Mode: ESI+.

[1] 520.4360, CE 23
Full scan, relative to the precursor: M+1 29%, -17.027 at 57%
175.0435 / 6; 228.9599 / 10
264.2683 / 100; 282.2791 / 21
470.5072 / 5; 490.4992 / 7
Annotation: The ion is C32H58NO4+. Confidence 0.92. Eluted at 380 s.
Peak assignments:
  282.2791: C18H36NO+
  264.2683: C18H34N+

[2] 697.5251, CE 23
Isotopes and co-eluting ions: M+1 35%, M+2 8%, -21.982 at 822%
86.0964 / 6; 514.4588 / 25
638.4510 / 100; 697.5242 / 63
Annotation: [M+Na]+ of SM 32:1;O2, C37H75N2O6P. Confidence 0.93. Eluted at 381 s.
Peak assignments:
  697.5242: C37H75N2NaO6P+ precursor
  638.4510: C34H66NNaO6P+ (C3H9N lost)
  514.4588: C32H61NNaO2+ (C5H14NO4P lost)
  86.0964: C5H12N+

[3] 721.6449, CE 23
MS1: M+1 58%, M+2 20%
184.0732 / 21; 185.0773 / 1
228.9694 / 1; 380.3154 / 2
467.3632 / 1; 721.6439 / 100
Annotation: Unassigned. Eluted at 382 s.

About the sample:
Organism: Homo sapiens
Acquired on: Thermo Orbitrap Exploris 240
Study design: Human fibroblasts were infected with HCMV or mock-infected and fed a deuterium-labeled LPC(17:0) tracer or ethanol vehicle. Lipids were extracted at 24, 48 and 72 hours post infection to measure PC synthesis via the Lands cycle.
Run details: strain: HFF-hTERT fibroblasts; material: cultured fibroblast cells; time: 72 hours post infection; treatment: mock infection; infection status: Uninfected
Project: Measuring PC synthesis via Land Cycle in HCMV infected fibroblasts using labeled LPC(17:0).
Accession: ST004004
